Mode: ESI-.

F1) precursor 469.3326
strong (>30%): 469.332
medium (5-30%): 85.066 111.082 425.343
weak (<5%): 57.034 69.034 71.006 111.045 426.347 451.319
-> The ion is C30H45O4-. CE 27.5.
Peak formulas, by exact mass: 57.034 = C3H5O-; 69.034 = C4H5O-; 85.066 = C5H9O-; 111.045 = C6H7O2-; 111.082 = C7H11O-; 425.343 = C29H45O2- loss of CO2; 469.332 = C30H45O4- precursor

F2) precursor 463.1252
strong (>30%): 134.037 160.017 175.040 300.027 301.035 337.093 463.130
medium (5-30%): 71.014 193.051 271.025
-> Likely formula C22H24O11 ([M-H]-, ion C22H23O11-). CE 27.5.
Peak formulas, by exact mass: 71.014 = C3H3O2-; 134.037 = C8H6O2-•; 175.040 = C10H7O3-; 193.051 = C10H9O4-; 300.027 = C15H8O7-•; 301.035 = C15H9O7- loss of C7H14O4; 337.093 = C16H17O8- loss of C6H6O3; 463.130 = C22H23O11- precursor

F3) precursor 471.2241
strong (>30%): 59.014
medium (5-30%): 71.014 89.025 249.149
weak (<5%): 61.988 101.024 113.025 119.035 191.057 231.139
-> The ion is C23H35O10-. CE 27.5.
Peak formulas, by exact mass: 59.014 = C2H3O2-; 71.014 = C3H3O2-; 89.025 = C3H5O3-; 231.139 = C15H19O2-; 249.149 = C15H21O3-

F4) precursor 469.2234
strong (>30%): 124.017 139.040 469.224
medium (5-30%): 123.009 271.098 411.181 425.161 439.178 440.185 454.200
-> The ion is C27H33O7-. CE 27.5.
Peak formulas, by exact mass: 124.017 = C6H4O3-•; 139.040 = C7H7O3-; 271.098 = C16H15O4- loss of C11H18O3; 411.181 = C24H27O6- loss of C3H6O; 425.161 = C24H25O7- loss of C3H8; 439.178 = C25H27O7- loss of C2H6; 440.185 = C25H28O7-•; 454.200 = C26H30O7-•; 469.224 = C27H33O7- precursor

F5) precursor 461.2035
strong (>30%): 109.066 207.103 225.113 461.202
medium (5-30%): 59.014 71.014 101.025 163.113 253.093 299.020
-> The ion is C21H33O11-. CE 27.5.
Peak formulas, by exact mass: 59.014 = C2H3O2-; 71.014 = C3H3O2-; 101.025 = C4H5O3-; 109.066 = C7H9O-; 163.113 = C11H15O-; 207.103 = C12H15O3-; 225.113 = C12H17O4-; 253.093 = C9H17O8-; 461.202 = C21H33O11- precursor

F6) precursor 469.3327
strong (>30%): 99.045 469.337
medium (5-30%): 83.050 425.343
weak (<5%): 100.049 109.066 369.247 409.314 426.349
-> The ion is C30H45O4-. Likely class: Prenol lipids. CE 27.5.
Peak formulas, by exact mass: 83.050 = C5H7O-; 99.045 = C5H7O2-; 425.343 = C29H45O2- loss of CO2; 469.337 = C30H45O4- precursor

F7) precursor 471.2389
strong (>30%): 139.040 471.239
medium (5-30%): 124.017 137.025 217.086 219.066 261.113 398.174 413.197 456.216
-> Likely formula C27H36O7 ([M-H]-, ion C27H35O7-). CE 27.5.
Peak formulas, by exact mass: 124.017 = C6H4O3-•; 137.025 = C7H5O3-; 139.040 = C7H7O3-; 219.066 = C12H11O4-; 261.113 = C15H17O4-; 398.174 = C23H26O6-•; 413.197 = C24H29O6- loss of C3H6O; 456.216 = C26H32O7-•; 471.239 = C27H35O7- precursor

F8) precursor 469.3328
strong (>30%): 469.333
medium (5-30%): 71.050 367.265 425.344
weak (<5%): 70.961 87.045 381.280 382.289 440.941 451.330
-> The ion is C30H45O4-. CE 27.5.
Peak formulas, by exact mass: 71.050 = C4H7O-; 87.045 = C4H7O2-; 367.265 = C25H35O2- loss of C5H10O2; 381.280 = C26H37O2- loss of C4H8O2; 382.289 = C26H38O2-•; 425.344 = C29H45O2- loss of CO2; 469.333 = C30H45O4- precursor

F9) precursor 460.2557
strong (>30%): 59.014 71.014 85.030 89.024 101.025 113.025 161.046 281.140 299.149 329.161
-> Likely formula C22H39NO9 ([M-H]-, ion C22H38NO9-). CE 27.5.
Peak formulas, by exact mass: 59.014 = C2H3O2-; 71.014 = C3H3O2-; 85.030 = C4H5O2-; 89.024 = C3H5O3-; 101.025 = C4H5O3-; 113.025 = C5H5O3-; 161.046 = C6H9O5-; 281.140 = C15H21O5- loss of C7H17NO4; 329.161 = C16H25O7- loss of C6H13NO2

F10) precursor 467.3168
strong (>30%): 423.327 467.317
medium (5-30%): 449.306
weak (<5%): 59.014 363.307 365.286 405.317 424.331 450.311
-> The ion is C30H43O4-. Likely class: Prenol lipids. CE 27.5.
Peak formulas, by exact mass: 405.317 = C29H41O- loss of CH2O3; 423.327 = C29H43O2- loss of CO2; 449.306 = C30H41O3- loss of H2O; 467.317 = C30H43O4- precursor

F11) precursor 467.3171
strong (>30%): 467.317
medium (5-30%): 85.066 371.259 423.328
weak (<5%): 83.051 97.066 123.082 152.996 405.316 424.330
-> The ion is C30H43O4-. CE 27.5.
Peak formulas, by exact mass: 83.051 = C5H7O-; 85.066 = C5H9O-; 97.066 = C6H9O-; 123.082 = C8H11O-; 371.259 = C24H35O3- loss of C6H8O; 405.316 = C29H41O- loss of CH2O3; 423.328 = C29H43O2- loss of CO2; 467.317 = C30H43O4- precursor

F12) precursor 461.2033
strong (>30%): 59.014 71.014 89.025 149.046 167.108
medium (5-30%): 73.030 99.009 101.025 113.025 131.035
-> The ion is C21H33O11-. CE 27.5.
Peak formulas, by exact mass: 59.014 = C2H3O2-; 71.014 = C3H3O2-; 73.030 = C3H5O2-; 89.025 = C3H5O3-; 99.009 = C4H3O3-; 101.025 = C4H5O3-; 113.025 = C5H5O3-; 131.035 = C5H7O4-; 149.046 = C5H9O5-; 167.108 = C10H15O2-

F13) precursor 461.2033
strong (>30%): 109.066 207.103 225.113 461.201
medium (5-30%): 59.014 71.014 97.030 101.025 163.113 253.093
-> Likely formula C21H34O11 ([M-H]-, ion C21H33O11-). CE 27.5.
Peak formulas, by exact mass: 59.014 = C2H3O2-; 71.014 = C3H3O2-; 97.030 = C5H5O2-; 101.025 = C4H5O3-; 109.066 = C7H9O-; 163.113 = C11H15O-; 207.103 = C12H15O3-; 225.113 = C12H17O4-; 253.093 = C9H17O8-; 461.201 = C21H33O11- precursor

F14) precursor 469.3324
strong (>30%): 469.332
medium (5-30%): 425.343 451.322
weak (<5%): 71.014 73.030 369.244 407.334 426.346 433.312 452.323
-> The ion is C30H45O4-. CE 27.5.
Peak formulas, by exact mass: 71.014 = C3H3O2-; 73.030 = C3H5O2-; 369.244 = C24H33O3- loss of C6H12O; 407.334 = C29H43O- loss of CH2O3; 425.343 = C29H45O2- loss of CO2; 451.322 = C30H43O3- loss of H2O; 469.332 = C30H45O4- precursor

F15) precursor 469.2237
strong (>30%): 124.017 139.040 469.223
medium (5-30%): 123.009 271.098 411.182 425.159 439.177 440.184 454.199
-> The ion is C27H33O7-. CE 27.5.
Peak formulas, by exact mass: 124.017 = C6H4O3-•; 139.040 = C7H7O3-; 271.098 = C16H15O4- loss of C11H18O3; 411.182 = C24H27O6- loss of C3H6O; 439.177 = C25H27O7- loss of C2H6; 440.184 = C25H28O7-•; 454.199 = C26H30O7-•; 469.223 = C27H33O7- precursor

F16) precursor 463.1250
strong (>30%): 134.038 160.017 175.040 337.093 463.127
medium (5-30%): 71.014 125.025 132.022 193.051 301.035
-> Likely formula C22H24O11 ([M-H]-, ion C22H23O11-). CE 27.5.
Peak formulas, by exact mass: 71.014 = C3H3O2-; 125.025 = C6H5O3-; 134.038 = C8H6O2-•; 175.040 = C10H7O3-; 193.051 = C10H9O4-; 301.035 = C15H9O7- loss of C7H14O4; 337.093 = C16H17O8- loss of C6H6O3; 463.127 = C22H23O11- precursor

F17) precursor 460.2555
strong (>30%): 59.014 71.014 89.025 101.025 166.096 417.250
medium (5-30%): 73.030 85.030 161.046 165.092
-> The ion is C22H38NO9-. CE 27.5.
Peak formulas, by exact mass: 59.014 = C2H3O2-; 71.014 = C3H3O2-; 73.030 = C3H5O2-; 85.030 = C4H5O2-; 89.025 = C3H5O3-; 101.025 = C4H5O3-; 161.046 = C6H9O5-; 165.092 = C10H13O2-; 417.250 = C21H37O8- loss of HNCO

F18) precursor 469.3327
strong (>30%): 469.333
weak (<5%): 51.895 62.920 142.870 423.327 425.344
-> The ion is C30H45O4-. Likely class: Prenol lipids. CE 27.5.
Peak formulas, by exact mass: 423.327 = C29H43O2- loss of CH2O2; 425.344 = C29H45O2- loss of CO2; 469.333 = C30H45O4- precursor

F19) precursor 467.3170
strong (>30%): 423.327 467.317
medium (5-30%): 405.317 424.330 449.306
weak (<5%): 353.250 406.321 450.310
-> The ion is C30H43O4-. Likely class: Prenol lipids. CE 27.5.
Peak formulas, by exact mass: 405.317 = C29H41O- loss of CH2O3; 423.327 = C29H43O2- loss of CO2; 449.306 = C30H41O3- loss of H2O; 467.317 = C30H43O4- precursor

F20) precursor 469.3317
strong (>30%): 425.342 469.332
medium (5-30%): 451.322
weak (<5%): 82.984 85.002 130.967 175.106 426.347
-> The ion is C30H45O4-. CE 27.5.
Peak formulas, by exact mass: 425.342 = C29H45O2- loss of CO2; 451.322 = C30H43O3- loss of H2O; 469.332 = C30H45O4- precursor

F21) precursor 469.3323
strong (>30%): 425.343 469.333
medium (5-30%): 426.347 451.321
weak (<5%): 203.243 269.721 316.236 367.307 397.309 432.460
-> The ion is C30H45O4-. CE 27.5.
Peak formulas, by exact mass: 425.343 = C29H45O2- loss of CO2; 469.333 = C30H45O4- precursor

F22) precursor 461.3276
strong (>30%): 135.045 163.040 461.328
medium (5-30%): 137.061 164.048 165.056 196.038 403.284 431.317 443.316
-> The ion is C28H45O5-. CE 27.5.
Peak formulas, by exact mass: 135.045 = C8H7O2-; 137.061 = C8H9O2-; 163.040 = C9H7O3-; 164.048 = C9H8O3-•; 165.056 = C9H9O3-; 196.038 = C9H8O5-•; 431.317 = C27H43O4- loss of CH2O; 443.316 = C28H43O4- loss of H2O; 461.328 = C28H45O5- precursor

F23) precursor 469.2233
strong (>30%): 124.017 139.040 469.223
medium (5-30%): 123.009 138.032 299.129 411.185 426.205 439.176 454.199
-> The ion is C27H33O7-. CE 27.5.
Peak formulas, by exact mass: 124.017 = C6H4O3-•; 138.032 = C7H6O3-•; 139.040 = C7H7O3-; 299.129 = C18H19O4- loss of C9H14O3; 426.205 = C25H30O6-•; 439.176 = C25H27O7- loss of C2H6; 454.199 = C26H30O7-•; 469.223 = C27H33O7- precursor

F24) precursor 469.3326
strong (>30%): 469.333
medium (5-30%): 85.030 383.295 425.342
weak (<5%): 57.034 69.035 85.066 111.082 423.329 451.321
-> The ion is C30H45O4-. CE 27.5.
Peak formulas, by exact mass: 69.035 = C4H5O-; 85.030 = C4H5O2-; 85.066 = C5H9O-; 111.082 = C7H11O-; 383.295 = C26H39O2- loss of C4H6O2; 423.329 = C29H43O2- loss of CH2O2; 425.342 = C29H45O2- loss of CO2; 451.321 = C30H43O3- loss of H2O; 469.333 = C30H45O4- precursor

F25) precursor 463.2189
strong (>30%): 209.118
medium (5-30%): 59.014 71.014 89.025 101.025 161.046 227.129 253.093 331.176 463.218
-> The ion is C21H35O11-. CE 27.5.
Peak formulas, by exact mass: 59.014 = C2H3O2-; 71.014 = C3H3O2-; 89.025 = C3H5O3-; 101.025 = C4H5O3-; 161.046 = C6H9O5-; 209.118 = C12H17O3-; 227.129 = C12H19O4-; 253.093 = C9H17O8-; 331.176 = C16H27O7- loss of C5H8O4; 463.218 = C21H35O11- precursor

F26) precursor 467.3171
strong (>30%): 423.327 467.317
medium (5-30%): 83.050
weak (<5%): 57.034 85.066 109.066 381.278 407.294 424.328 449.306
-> The ion is C30H43O4-. CE 27.5.
Peak formulas, by exact mass: 83.050 = C5H7O-; 109.066 = C7H9O-; 423.327 = C29H43O2- loss of CO2; 449.306 = C30H41O3- loss of H2O; 467.317 = C30H43O4- precursor

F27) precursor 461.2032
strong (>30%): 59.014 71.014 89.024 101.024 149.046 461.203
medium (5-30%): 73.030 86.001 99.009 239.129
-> Likely formula C21H34O11 ([M-H]-, ion C21H33O11-). CE 27.5.
Peak formulas, by exact mass: 59.014 = C2H3O2-; 71.014 = C3H3O2-; 73.030 = C3H5O2-; 89.024 = C3H5O3-; 99.009 = C4H3O3-; 101.024 = C4H5O3-; 149.046 = C5H9O5-; 239.129 = C13H19O4-; 461.203 = C21H33O11- precursor

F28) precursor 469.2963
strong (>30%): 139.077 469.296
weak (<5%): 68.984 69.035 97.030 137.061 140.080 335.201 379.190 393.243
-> The ion is C29H41O5-. CE 27.5.
Peak formulas, by exact mass: 139.077 = C8H11O2-; 469.296 = C29H41O5- precursor

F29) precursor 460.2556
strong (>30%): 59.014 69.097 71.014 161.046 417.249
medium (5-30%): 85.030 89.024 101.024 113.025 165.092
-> The ion is C22H38NO9-. CE 27.5.
Peak formulas, by exact mass: 59.014 = C2H3O2-; 71.014 = C3H3O2-; 85.030 = C4H5O2-; 89.024 = C3H5O3-; 101.024 = C4H5O3-; 113.025 = C5H5O3-; 161.046 = C6H9O5-; 165.092 = C10H13O2-; 417.249 = C21H37O8- loss of HNCO

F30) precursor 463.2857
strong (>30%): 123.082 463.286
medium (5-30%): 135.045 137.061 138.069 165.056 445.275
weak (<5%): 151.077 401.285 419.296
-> Likely formula C30H40O4 ([M-H]-, ion C30H39O4-). CE 27.5.
Peak formulas, by exact mass: 123.082 = C8H11O-; 135.045 = C8H7O2-; 137.061 = C8H9O2-; 151.077 = C9H11O2-; 165.056 = C9H9O3-; 401.285 = C29H37O- loss of CH2O3; 419.296 = C29H39O2- loss of CO2; 445.275 = C30H37O3- loss of H2O; 463.286 = C30H39O4- precursor

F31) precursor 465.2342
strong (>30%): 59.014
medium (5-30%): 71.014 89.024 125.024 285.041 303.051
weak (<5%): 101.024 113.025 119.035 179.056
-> The ion is C21H37O11-. CE 27.5.
Peak formulas, by exact mass: 59.014 = C2H3O2-; 71.014 = C3H3O2-; 89.024 = C3H5O3-; 101.024 = C4H5O3-; 113.025 = C5H5O3-; 119.035 = C4H7O4-; 125.024 = C6H5O3-

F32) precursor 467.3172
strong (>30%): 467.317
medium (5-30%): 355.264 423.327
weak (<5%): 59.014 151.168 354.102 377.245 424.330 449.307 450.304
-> The ion is C30H43O4-. CE 27.5.
Peak formulas, by exact mass: 59.014 = C2H3O2-; 355.264 = C24H35O2- loss of C6H8O2; 423.327 = C29H43O2- loss of CO2; 449.307 = C30H41O3- loss of H2O; 467.317 = C30H43O4- precursor

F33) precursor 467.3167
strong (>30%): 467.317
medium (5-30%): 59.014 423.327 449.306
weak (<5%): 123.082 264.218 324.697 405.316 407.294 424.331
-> The ion is C30H43O4-. CE 27.5.
Peak formulas, by exact mass: 59.014 = C2H3O2-; 123.082 = C8H11O-; 405.316 = C29H41O- loss of CH2O3; 423.327 = C29H43O2- loss of CO2; 449.306 = C30H41O3- loss of H2O; 467.317 = C30H43O4- precursor

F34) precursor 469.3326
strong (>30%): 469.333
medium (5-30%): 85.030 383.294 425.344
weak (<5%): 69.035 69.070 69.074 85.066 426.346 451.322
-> The ion is C30H45O4-. CE 27.5.
Peak formulas, by exact mass: 69.035 = C4H5O-; 69.070 = C5H9-; 85.030 = C4H5O2-; 85.066 = C5H9O-; 425.344 = C29H45O2- loss of CO2; 451.322 = C30H43O3- loss of H2O; 469.333 = C30H45O4- precursor

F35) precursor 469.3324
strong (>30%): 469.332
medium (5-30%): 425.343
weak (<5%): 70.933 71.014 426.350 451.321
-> The ion is C30H45O4-. CE 27.5.
Peak formulas, by exact mass: 71.014 = C3H3O2-; 425.343 = C29H45O2- loss of CO2; 451.321 = C30H43O3- loss of H2O; 469.332 = C30H45O4- precursor

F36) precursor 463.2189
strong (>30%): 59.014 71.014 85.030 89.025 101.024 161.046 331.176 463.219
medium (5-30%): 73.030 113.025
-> The ion is C21H35O11-. Likely class: Prenol lipids. CE 27.5.
Peak formulas, by exact mass: 59.014 = C2H3O2-; 71.014 = C3H3O2-; 73.030 = C3H5O2-; 85.030 = C4H5O2-; 89.025 = C3H5O3-; 101.024 = C4H5O3-; 113.025 = C5H5O3-; 161.046 = C6H9O5-; 331.176 = C16H27O7- loss of C5H8O4; 463.219 = C21H35O11- precursor

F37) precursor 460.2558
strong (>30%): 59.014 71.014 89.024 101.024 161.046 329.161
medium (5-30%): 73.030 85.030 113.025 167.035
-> Likely formula C22H39NO9 ([M-H]-, ion C22H38NO9-). CE 27.5.
Peak formulas, by exact mass: 59.014 = C2H3O2-; 71.014 = C3H3O2-; 73.030 = C3H5O2-; 85.030 = C4H5O2-; 89.024 = C3H5O3-; 101.024 = C4H5O3-; 113.025 = C5H5O3-; 161.046 = C6H9O5-; 167.035 = C8H7O4-; 329.161 = C16H25O7- loss of C6H13NO2

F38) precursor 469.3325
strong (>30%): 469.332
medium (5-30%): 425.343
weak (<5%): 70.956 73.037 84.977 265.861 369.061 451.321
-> The ion is C30H45O4-. CE 27.5.
Peak formulas, by exact mass: 425.343 = C29H45O2- loss of CO2; 469.332 = C30H45O4- precursor

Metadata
Organism listed for the study: Schisandra chinensis
MS platform: Q Exactive
Data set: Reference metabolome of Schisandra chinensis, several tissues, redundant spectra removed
